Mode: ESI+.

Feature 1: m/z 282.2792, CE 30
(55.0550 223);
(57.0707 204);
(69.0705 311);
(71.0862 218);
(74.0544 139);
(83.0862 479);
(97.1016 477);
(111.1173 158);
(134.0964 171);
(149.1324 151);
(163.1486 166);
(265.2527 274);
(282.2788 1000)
Composition C18H36NO+; not identified further. Confidence 1.00.
Peak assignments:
  55.0550 = C4H7+
  57.0707 = C4H9+
  69.0705 = C5H9+
  71.0862 = C5H11+
  83.0862 = C6H11+
  97.1016 = C7H13+
  111.1173 = C8H15+
  149.1324 = C11H17+
  265.2527 = C18H33O+
  282.2788 = C18H36NO+ (precursor)

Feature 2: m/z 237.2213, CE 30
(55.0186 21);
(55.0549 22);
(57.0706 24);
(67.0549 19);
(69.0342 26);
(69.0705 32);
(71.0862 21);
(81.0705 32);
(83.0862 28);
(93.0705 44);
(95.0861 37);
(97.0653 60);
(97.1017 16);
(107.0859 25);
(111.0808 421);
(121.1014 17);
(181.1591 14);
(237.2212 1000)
Composition C16H29O+; not identified further. Confidence 1.00.
Peak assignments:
  55.0186 = C3H3O+
  55.0549 = C4H7+
  57.0706 = C4H9+
  67.0549 = C5H7+
  69.0342 = C4H5O+
  69.0705 = C5H9+
  71.0862 = C5H11+
  81.0705 = C6H9+
  83.0862 = C6H11+
  93.0705 = C7H9+
  95.0861 = C7H11+
  97.0653 = C6H9O+
  107.0859 = C8H11+
  111.0808 = C7H11O+
  237.2212 = C16H29O+ (precursor)

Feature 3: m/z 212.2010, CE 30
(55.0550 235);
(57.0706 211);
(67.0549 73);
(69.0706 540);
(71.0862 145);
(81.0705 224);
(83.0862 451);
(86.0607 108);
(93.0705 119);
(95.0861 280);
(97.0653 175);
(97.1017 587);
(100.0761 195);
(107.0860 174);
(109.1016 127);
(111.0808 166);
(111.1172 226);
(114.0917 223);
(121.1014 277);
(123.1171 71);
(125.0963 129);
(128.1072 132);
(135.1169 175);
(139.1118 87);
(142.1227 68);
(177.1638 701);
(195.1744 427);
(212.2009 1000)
Composition C13H26NO+; not identified further. Confidence 1.00.
Peak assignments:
  55.0550 = C4H7+
  57.0706 = C4H9+
  67.0549 = C5H7+
  69.0706 = C5H9+
  71.0862 = C5H11+
  81.0705 = C6H9+
  83.0862 = C6H11+
  86.0607 = C4H8NO+
  93.0705 = C7H9+
  95.0861 = C7H11+
  97.0653 = C6H9O+
  97.1017 = C7H13+
  100.0761 = C5H10NO+
  107.0860 = C8H11+
  109.1016 = C8H13+
  111.0808 = C7H11O+
  111.1172 = C8H15+
  114.0917 = C6H12NO+
  123.1171 = C9H15+
  125.0963 = C8H13O+
  128.1072 = C7H14NO+
  135.1169 = C10H15+
  139.1118 = C9H15O+
  142.1227 = C8H16NO+
  177.1638 = C13H21+
  195.1744 = C13H23O+
  212.2009 = C13H26NO+ (precursor)

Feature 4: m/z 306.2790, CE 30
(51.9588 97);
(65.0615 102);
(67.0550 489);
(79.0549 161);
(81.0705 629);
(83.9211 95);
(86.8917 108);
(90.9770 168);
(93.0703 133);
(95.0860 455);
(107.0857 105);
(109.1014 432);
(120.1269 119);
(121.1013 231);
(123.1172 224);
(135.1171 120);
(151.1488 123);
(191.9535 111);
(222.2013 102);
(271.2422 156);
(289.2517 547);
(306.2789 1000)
Composition C20H36NO+; not identified further. Confidence 0.96.
Peak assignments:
  67.0550 = C5H7+
  79.0549 = C6H7+
  81.0705 = C6H9+
  93.0703 = C7H9+
  95.0860 = C7H11+
  107.0857 = C8H11+
  109.1014 = C8H13+
  121.1013 = C9H13+
  123.1172 = C9H15+
  135.1171 = C10H15+
  151.1488 = C11H19+
  271.2422 = C20H31+
  306.2789 = C20H36NO+ (precursor)

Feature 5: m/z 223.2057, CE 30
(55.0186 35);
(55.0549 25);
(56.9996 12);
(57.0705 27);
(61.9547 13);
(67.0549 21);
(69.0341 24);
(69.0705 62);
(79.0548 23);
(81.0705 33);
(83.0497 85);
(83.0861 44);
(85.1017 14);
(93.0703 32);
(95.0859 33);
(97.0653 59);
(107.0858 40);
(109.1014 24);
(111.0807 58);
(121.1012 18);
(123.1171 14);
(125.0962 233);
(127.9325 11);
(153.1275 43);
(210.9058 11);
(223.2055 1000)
Composition C15H27O+; not identified further. Confidence 1.00.
Peak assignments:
  55.0186 = C3H3O+
  55.0549 = C4H7+
  57.0705 = C4H9+
  67.0549 = C5H7+
  69.0341 = C4H5O+
  69.0705 = C5H9+
  79.0548 = C6H7+
  81.0705 = C6H9+
  83.0497 = C5H7O+
  83.0861 = C6H11+
  85.1017 = C6H13+
  93.0703 = C7H9+
  95.0859 = C7H11+
  97.0653 = C6H9O+
  107.0858 = C8H11+
  109.1014 = C8H13+
  111.0807 = C7H11O+
  121.1012 = C9H13+
  123.1171 = C9H15+
  125.0962 = C8H13O+
  153.1275 = C10H17O+
  223.2055 = C15H27O+ (precursor)

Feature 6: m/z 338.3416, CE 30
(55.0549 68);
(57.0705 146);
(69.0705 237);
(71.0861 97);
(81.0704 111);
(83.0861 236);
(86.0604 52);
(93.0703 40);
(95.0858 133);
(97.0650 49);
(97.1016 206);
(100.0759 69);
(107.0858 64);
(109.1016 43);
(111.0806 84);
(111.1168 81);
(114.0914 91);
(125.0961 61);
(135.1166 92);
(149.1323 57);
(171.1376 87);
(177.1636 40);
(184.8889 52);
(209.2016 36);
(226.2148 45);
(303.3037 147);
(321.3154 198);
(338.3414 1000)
Composition C22H44NO+; not identified further. Confidence 1.00.
Peak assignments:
  55.0549 = C4H7+
  57.0705 = C4H9+
  69.0705 = C5H9+
  71.0861 = C5H11+
  81.0704 = C6H9+
  83.0861 = C6H11+
  86.0604 = C4H8NO+
  93.0703 = C7H9+
  95.0858 = C7H11+
  97.0650 = C6H9O+
  97.1016 = C7H13+
  100.0759 = C5H10NO+
  107.0858 = C8H11+
  109.1016 = C8H13+
  111.0806 = C7H11O+
  111.1168 = C8H15+
  114.0914 = C6H12NO+
  125.0961 = C8H13O+
  135.1166 = C10H15+
  149.1323 = C11H17+
  177.1636 = C13H21+
  321.3154 = C22H41O+
  338.3414 = C22H44NO+ (precursor)

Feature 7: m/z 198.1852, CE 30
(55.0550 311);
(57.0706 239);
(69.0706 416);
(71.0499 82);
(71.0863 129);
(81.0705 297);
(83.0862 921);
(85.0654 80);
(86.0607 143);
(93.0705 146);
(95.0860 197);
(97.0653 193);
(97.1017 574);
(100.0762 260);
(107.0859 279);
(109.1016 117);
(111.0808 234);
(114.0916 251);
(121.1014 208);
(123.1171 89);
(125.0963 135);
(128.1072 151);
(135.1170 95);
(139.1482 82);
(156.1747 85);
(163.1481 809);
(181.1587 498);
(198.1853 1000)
Composition C12H24NO+; not identified further. Confidence 1.00.
Peak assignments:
  55.0550 = C4H7+
  57.0706 = C4H9+
  69.0706 = C5H9+
  71.0499 = C4H7O+
  71.0863 = C5H11+
  81.0705 = C6H9+
  83.0862 = C6H11+
  85.0654 = C5H9O+
  86.0607 = C4H8NO+
  93.0705 = C7H9+
  95.0860 = C7H11+
  97.0653 = C6H9O+
  97.1017 = C7H13+
  100.0762 = C5H10NO+
  107.0859 = C8H11+
  109.1016 = C8H13+
  111.0808 = C7H11O+
  114.0916 = C6H12NO+
  121.1014 = C9H13+
  123.1171 = C9H15+
  125.0963 = C8H13O+
  128.1072 = C7H14NO+
  135.1170 = C10H15+
  139.1482 = C10H19+
  156.1747 = C10H22N+
  163.1481 = C12H19+
  181.1587 = C12H21O+
  198.1853 = C12H24NO+ (precursor)

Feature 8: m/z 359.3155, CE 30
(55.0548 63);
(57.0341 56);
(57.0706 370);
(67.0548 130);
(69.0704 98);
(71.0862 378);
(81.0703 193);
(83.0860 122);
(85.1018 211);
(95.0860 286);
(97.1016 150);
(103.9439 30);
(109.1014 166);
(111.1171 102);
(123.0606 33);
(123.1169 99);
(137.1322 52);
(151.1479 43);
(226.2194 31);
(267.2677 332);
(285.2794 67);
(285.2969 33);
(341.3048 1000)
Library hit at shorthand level: MG 18:0 | C21H42O4 | [M+H]+. The spectrum gives chain length, not branching or attachment site.
Peak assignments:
  55.0548 = C4H7+
  57.0341 = C3H5O+
  57.0706 = C4H9+
  67.0548 = C5H7+
  69.0704 = C5H9+
  71.0862 = C5H11+
  81.0703 = C6H9+
  83.0860 = C6H11+
  85.1018 = C6H13+
  95.0860 = C7H11+
  97.1016 = C7H13+
  109.1014 = C8H13+
  111.1171 = C8H15+
  123.1169 = C9H15+
  137.1322 = C10H17+
  151.1479 = C11H19+
  285.2794 = C18H37O2+

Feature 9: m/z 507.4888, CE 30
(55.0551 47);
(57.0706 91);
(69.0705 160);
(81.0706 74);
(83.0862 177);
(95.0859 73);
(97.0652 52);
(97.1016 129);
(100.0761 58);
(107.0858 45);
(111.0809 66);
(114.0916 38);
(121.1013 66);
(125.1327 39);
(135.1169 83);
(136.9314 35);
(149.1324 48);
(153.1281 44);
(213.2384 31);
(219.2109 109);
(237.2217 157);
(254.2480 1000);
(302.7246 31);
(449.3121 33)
Composition C32H63N2O2+; not identified further. Confidence 0.92.
Peak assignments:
  55.0551 = C4H7+
  57.0706 = C4H9+
  69.0705 = C5H9+
  81.0706 = C6H9+
  83.0862 = C6H11+
  95.0859 = C7H11+
  97.0652 = C6H9O+
  97.1016 = C7H13+
  100.0761 = C5H10NO+
  107.0858 = C8H11+
  111.0809 = C7H11O+
  121.1013 = C9H13+
  135.1169 = C10H15+
  149.1324 = C11H17+
  153.1281 = C10H17O+
  219.2109 = C16H27+
  237.2217 = C16H29O+
  254.2480 = C16H32NO+

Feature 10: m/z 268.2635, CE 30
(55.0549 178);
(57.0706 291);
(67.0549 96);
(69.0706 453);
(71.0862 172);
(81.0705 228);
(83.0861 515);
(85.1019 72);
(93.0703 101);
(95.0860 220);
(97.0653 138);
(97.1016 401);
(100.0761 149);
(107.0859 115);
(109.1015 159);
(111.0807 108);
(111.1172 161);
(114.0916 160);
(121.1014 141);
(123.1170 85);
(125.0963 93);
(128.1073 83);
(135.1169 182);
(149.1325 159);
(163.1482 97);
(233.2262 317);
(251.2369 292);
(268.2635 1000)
Composition C17H34NO+; not identified further. Confidence 1.00.
Peak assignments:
  55.0549 = C4H7+
  57.0706 = C4H9+
  67.0549 = C5H7+
  69.0706 = C5H9+
  71.0862 = C5H11+
  81.0705 = C6H9+
  83.0861 = C6H11+
  85.1019 = C6H13+
  93.0703 = C7H9+
  95.0860 = C7H11+
  97.0653 = C6H9O+
  97.1016 = C7H13+
  100.0761 = C5H10NO+
  107.0859 = C8H11+
  109.1015 = C8H13+
  111.0807 = C7H11O+
  111.1172 = C8H15+
  114.0916 = C6H12NO+
  121.1014 = C9H13+
  123.1170 = C9H15+
  125.0963 = C8H13O+
  128.1073 = C7H14NO+
  135.1169 = C10H15+
  233.2262 = C17H29+
  251.2369 = C17H31O+
  268.2635 = C17H34NO+ (precursor)

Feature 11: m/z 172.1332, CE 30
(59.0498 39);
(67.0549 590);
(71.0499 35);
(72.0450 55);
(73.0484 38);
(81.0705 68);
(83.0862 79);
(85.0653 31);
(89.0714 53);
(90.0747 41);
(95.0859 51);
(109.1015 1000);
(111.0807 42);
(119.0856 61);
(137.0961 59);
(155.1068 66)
Composition C9H18NO2+; not identified further. Confidence 1.00.
Peak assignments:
  67.0549 = C5H7+
  81.0705 = C6H9+
  83.0862 = C6H11+
  95.0859 = C7H11+
  109.1015 = C8H13+
  111.0807 = C7H11O+
  119.0856 = C9H11+
  137.0961 = C9H13O+
  155.1068 = C9H15O2+

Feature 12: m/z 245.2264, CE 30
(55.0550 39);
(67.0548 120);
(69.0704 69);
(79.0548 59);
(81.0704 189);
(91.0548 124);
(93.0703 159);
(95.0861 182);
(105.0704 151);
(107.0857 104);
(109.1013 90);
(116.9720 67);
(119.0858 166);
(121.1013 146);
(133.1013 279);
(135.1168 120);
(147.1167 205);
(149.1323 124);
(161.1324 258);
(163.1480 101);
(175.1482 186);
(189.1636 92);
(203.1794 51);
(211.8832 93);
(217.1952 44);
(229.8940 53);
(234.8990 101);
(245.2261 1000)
Composition C18H29+; not identified further. Confidence 1.00.
Chance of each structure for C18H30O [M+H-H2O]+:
  octadeca-7,9,12,15-tetraen-6-ol, CCC=CCC=CCC=CC=CC(O)CCCCC 0.44
  octadeca-3,6,10,12-tetraen-9-ol, CCC=CCC=CCC(O)C=CC=CCCCCC 0.06
  octadeca-4,6,9,12-tetraen-3-ol, CCCCCC=CCC=CCC=CC=CC(O)CC 0.04
  none of these 0.46
Peak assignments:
  55.0550 = C4H7+
  67.0548 = C5H7+
  69.0704 = C5H9+
  79.0548 = C6H7+
  81.0704 = C6H9+
  91.0548 = C7H7+
  93.0703 = C7H9+
  95.0861 = C7H11+
  105.0704 = C8H9+
  107.0857 = C8H11+
  109.1013 = C8H13+
  119.0858 = C9H11+
  121.1013 = C9H13+
  133.1013 = C10H13+
  135.1168 = C10H15+
  147.1167 = C11H15+
  149.1323 = C11H17+
  161.1324 = C12H17+
  163.1480 = C12H19+
  175.1482 = C13H19+
  189.1636 = C14H21+
  203.1794 = C15H23+
  217.1952 = C16H25+
  245.2261 = C18H29+ (precursor)

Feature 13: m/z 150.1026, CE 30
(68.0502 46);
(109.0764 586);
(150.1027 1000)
Composition C8H12N3+; not identified further. Confidence 1.00.
Peak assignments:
  68.0502 = C4H6N+
  109.0764 = C6H9N2+
  150.1027 = C8H12N3+ (precursor)

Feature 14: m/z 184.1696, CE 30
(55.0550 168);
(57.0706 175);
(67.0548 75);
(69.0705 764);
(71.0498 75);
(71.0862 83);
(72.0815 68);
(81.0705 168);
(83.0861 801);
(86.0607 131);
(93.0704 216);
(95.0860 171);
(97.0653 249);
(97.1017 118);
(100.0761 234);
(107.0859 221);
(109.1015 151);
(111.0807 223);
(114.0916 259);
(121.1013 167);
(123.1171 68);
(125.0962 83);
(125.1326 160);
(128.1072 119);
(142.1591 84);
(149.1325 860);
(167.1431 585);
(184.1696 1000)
Composition C11H22NO+; not identified further. Confidence 0.99.
Chance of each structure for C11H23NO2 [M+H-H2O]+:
  3-hydroxyundecanamide, CCCCCCCCC(O)CC(N)=O 0.23
  none of these 0.77
Peak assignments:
  55.0550 = C4H7+
  57.0706 = C4H9+
  67.0548 = C5H7+
  69.0705 = C5H9+
  71.0498 = C4H7O+
  71.0862 = C5H11+
  72.0815 = C4H10N+
  81.0705 = C6H9+
  83.0861 = C6H11+
  86.0607 = C4H8NO+
  93.0704 = C7H9+
  95.0860 = C7H11+
  97.0653 = C6H9O+
  97.1017 = C7H13+
  100.0761 = C5H10NO+
  107.0859 = C8H11+
  109.1015 = C8H13+
  111.0807 = C7H11O+
  114.0916 = C6H12NO+
  121.1013 = C9H13+
  123.1171 = C9H15+
  125.0962 = C8H13O+
  125.1326 = C9H17+
  128.1072 = C7H14NO+
  142.1591 = C9H20N+
  149.1325 = C11H17+
  167.1431 = C11H19O+
  184.1696 = C11H22NO+ (precursor)

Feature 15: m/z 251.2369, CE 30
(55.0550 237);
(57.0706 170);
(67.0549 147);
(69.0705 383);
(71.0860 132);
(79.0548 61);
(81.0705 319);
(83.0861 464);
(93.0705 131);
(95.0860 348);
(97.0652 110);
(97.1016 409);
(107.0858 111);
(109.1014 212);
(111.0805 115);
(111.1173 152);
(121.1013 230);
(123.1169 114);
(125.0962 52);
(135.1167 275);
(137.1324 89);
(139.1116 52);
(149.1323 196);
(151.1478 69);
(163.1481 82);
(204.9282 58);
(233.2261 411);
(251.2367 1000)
Composition C17H31O+; not identified further. Confidence 1.00. May be an in-source fragment of scan 10.
Peak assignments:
  55.0550 = C4H7+
  57.0706 = C4H9+
  67.0549 = C5H7+
  69.0705 = C5H9+
  71.0860 = C5H11+
  79.0548 = C6H7+
  81.0705 = C6H9+
  83.0861 = C6H11+
  93.0705 = C7H9+
  95.0860 = C7H11+
  97.0652 = C6H9O+
  97.1016 = C7H13+
  107.0858 = C8H11+
  109.1014 = C8H13+
  111.0805 = C7H11O+
  111.1173 = C8H15+
  121.1013 = C9H13+
  123.1169 = C9H15+
  125.0962 = C8H13O+
  135.1167 = C10H15+
  137.1324 = C10H17+
  139.1116 = C9H15O+
  149.1323 = C11H17+
  151.1478 = C11H19+
  163.1481 = C12H19+
  251.2367 = C17H31O+ (precursor)

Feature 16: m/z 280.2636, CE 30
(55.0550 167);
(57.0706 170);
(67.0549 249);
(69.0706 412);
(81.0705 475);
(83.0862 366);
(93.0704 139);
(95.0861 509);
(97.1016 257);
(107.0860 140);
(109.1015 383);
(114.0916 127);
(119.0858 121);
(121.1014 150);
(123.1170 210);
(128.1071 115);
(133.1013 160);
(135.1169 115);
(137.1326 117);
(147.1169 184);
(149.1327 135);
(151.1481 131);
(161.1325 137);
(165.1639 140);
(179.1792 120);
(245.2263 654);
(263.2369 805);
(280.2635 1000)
Composition C18H34NO+; not identified further. Confidence 1.00.
Peak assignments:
  55.0550 = C4H7+
  57.0706 = C4H9+
  67.0549 = C5H7+
  69.0706 = C5H9+
  81.0705 = C6H9+
  83.0862 = C6H11+
  93.0704 = C7H9+
  95.0861 = C7H11+
  97.1016 = C7H13+
  107.0860 = C8H11+
  109.1015 = C8H13+
  114.0916 = C6H12NO+
  119.0858 = C9H11+
  121.1014 = C9H13+
  123.1170 = C9H15+
  128.1071 = C7H14NO+
  133.1013 = C10H13+
  135.1169 = C10H15+
  137.1326 = C10H17+
  147.1169 = C11H15+
  149.1327 = C11H17+
  151.1481 = C11H19+
  165.1639 = C12H21+
  179.1792 = C13H23+
  245.2263 = C18H29+
  263.2369 = C18H31O+
  280.2635 = C18H34NO+ (precursor)
